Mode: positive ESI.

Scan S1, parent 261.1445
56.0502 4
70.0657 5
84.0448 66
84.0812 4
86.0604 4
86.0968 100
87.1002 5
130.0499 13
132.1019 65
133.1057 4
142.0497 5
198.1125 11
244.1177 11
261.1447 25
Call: C11H20N2O5, seen as [M+H]+. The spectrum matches gamma-Glutamylleucine, CC(C)CC(NC(=O)CCC(N)C(=O)O)C(=O)O (MSI level 2). Stereochemistry is not determined. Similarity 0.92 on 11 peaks. Elutes at 117 s.
Fragment ions: m/z 261.1447 C11H21N2O5+ precursor; m/z 244.1177 C11H18NO5+ loss of NH3; m/z 198.1125 C10H16NO3+ loss of CH5NO2; m/z 142.0497 C6H8NO3+ loss of C5H13NO2; m/z 132.1019 C6H14NO2+ loss of C5H7NO3; m/z 130.0499 C5H8NO3+ loss of C6H13NO2; m/z 86.0968 C5H12N+ loss of C6H9NO5; m/z 86.0604 C4H8NO+ loss of C7H13NO4; m/z 84.0448 C4H6NO+ loss of C7H15NO4; m/z 56.0502 C3H6N+

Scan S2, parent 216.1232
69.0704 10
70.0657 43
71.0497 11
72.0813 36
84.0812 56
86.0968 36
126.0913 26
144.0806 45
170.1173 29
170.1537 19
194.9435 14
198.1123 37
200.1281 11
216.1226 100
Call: Likely formula C10H17NO4 ([M+H]+, ion C10H18NO4+). Elutes at 118 s.
Chance of each structure for C10H17NO4 [M+H]+: 0.05 1-(2-hydroxy-3-methylbutanoyl)pyrrolidine-2-carboxylic acid, CC(C)C(O)C(=O)N1CCCC1C(=O)O; 0.05 3-methyl-2-(4-oxopentanoylamino)butanoic acid, CC(=O)CCC(=O)NC(C(=O)O)C(C)C; 0.90 other
Fragment ions: m/z 216.1226 C10H18NO4+ precursor; m/z 198.1123 C10H16NO3+ loss of H2O; m/z 170.1173 C9H16NO2+ loss of CH2O2; m/z 144.0806 C10H10N+ loss of H8O4; m/z 126.0913 C7H12NO+ loss of C3H6O3; m/z 86.0968 C5H12N+ loss of C5H6O4; m/z 84.0812 C5H10N+ loss of C5H8O4; m/z 72.0813 C4H10N+ loss of C6H8O4; m/z 71.0497 C4H7O+ loss of C6H11NO3; m/z 70.0657 C4H8N+ loss of C6H10O4; m/z 69.0704 C5H9+ loss of C5H9NO4

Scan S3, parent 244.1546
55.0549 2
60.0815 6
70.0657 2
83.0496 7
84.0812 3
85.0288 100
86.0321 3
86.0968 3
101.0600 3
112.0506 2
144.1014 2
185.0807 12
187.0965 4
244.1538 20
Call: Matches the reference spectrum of CAR 5:1: C12H22NO4, ion [M]+. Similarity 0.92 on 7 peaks. Elutes at 119 s.
Fragment ions: m/z 244.1538 C12H22NO4+ precursor; m/z 185.0807 C9H13O4+ loss of C3H9N; m/z 144.1014 C7H14NO2+ loss of C5H8O2; m/z 101.0600 C5H9O2+ loss of C7H13NO2; m/z 85.0288 C4H5O2+ loss of C8H17NO2; m/z 83.0496 C5H7O+ loss of C7H15NO3; m/z 60.0815 C3H10N+ loss of C9H12O4; m/z 55.0549 C4H7+ loss of C8H15NO4

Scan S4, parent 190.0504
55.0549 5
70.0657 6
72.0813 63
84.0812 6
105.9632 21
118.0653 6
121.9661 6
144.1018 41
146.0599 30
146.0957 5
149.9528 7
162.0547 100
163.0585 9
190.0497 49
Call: Likely formula C10H7NO3 ([M+H]+, ion C10H8NO3+). Elutes at 121 s.
Chance of each structure for C10H7NO3 [M+H]+: 0.39 Kynurenic acid, O=C(O)c1cc(=O)c2ccccc2[nH]1; 0.08 8-hydroxy-2-quinolinecarboxylic acid, O=C(O)c1ccc2cccc(O)c2n1; 0.53 other
Fragment ions: m/z 190.0497 C10H8NO3+ precursor; m/z 162.0547 C9H8NO2+ loss of CO; m/z 146.0599 C9H8NO+ loss of CO2; m/z 118.0653 C8H8N+ loss of C2O3

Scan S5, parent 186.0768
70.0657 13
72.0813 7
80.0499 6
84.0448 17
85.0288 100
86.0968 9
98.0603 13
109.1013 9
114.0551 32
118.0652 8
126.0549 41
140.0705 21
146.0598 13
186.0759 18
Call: The ion is C8H12NO4+. Elutes at 123 s.
Fragment ions: m/z 186.0759 C8H12NO4+ precursor; m/z 140.0705 C7H10NO2+ loss of CH2O2; m/z 126.0549 C6H8NO2+ loss of C2H4O2; m/z 114.0551 C5H8NO2+ loss of C3H4O2; m/z 98.0603 C5H8NO+ loss of C3H4O3; m/z 86.0968 C5H12N+ loss of C3O4; m/z 85.0288 C4H5O2+ loss of C4H7NO2; m/z 84.0448 C4H6NO+ loss of C4H6O3; m/z 80.0499 C5H6N+ loss of C3H6O4; m/z 72.0813 C4H10N+ loss of C4H2O4; m/z 70.0657 C4H8N+ loss of C4H4O4

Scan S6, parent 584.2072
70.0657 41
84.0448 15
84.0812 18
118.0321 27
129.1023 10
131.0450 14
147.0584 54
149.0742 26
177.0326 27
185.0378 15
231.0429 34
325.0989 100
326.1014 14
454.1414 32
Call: Likely formula C21H37N5O10S2 ([M+H]+, ion C21H38N5O10S2+). Elutes at 124 s.
Chance of each structure for C21H37N5O10S2 [M+H]+: 0.23 CC(C)(CO)C(O)C(=O)NCCC(=O)NCCSSCC(NC(=O)CCC(N)C(=O)O)C(=O)NCC(=O)O (in silico); 0.77 other
Fragment ions: m/z 325.0989 C9H17N4O9+; m/z 185.0378 C7H9N2O2S+; m/z 149.0742 C5H13N2OS+; m/z 147.0584 C5H11N2OS+; m/z 131.0450 C4H7N2O3+; m/z 129.1023 C6H13N2O+; m/z 118.0321 C4H8NOS+; m/z 84.0812 C5H10N+; m/z 84.0448 C4H6NO+; m/z 70.0657 C4H8N+

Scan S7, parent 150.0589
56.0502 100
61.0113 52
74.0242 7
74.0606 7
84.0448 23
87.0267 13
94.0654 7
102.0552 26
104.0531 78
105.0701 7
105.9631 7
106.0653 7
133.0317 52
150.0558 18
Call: [M+H]+ of C5H11NO2S. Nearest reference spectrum Methionine, CSCCC(N)C(=O)O; the fit is partial, so an isomer is as likely. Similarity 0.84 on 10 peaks. Elutes at 124 s.
Fragment ions: m/z 133.0317 C5H9O2S+ loss of NH3; m/z 104.0531 C4H10NS+ loss of CH2O2; m/z 102.0552 C4H8NO2+ loss of CH4S; m/z 87.0267 C4H7S+ loss of CH5NO2; m/z 84.0448 C4H6NO+ loss of CH6OS; m/z 74.0606 C3H8NO+ loss of C2H4OS; m/z 74.0242 C2H4NO2+ loss of C3H8S; m/z 61.0113 C2H5S+ loss of C3H7NO2; m/z 56.0502 C3H6N+ loss of C2H6O2S

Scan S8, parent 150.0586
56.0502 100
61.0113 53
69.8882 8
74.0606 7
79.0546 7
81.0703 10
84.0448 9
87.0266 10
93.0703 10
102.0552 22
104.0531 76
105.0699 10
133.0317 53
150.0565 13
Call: Methionine, C5H11NO2S, [M+H]+, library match (level 2). SMILES NC(CCSC)C(=O)O. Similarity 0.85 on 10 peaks. Elutes at 145 s.
Fragment ions: m/z 133.0317 C5H9O2S+ loss of NH3; m/z 104.0531 C4H10NS+ loss of CH2O2; m/z 102.0552 C4H8NO2+ loss of CH4S; m/z 87.0266 C4H7S+ loss of CH5NO2; m/z 84.0448 C4H6NO+ loss of CH6OS; m/z 74.0606 C3H8NO+ loss of C2H4OS; m/z 61.0113 C2H5S+ loss of C3H7NO2; m/z 56.0502 C3H6N+ loss of C2H6O2S

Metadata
Species: Mus musculus
MS platform: Q Exactive Plus
Preparation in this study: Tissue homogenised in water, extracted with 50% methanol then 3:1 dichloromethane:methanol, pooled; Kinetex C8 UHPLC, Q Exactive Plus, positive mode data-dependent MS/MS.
Time: 17 days after infection
Treatment: infected, vehicle (water)
Method: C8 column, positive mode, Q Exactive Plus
Strain: C3H/HeJ
Material: liver
Health: acute Chagas disease
Title: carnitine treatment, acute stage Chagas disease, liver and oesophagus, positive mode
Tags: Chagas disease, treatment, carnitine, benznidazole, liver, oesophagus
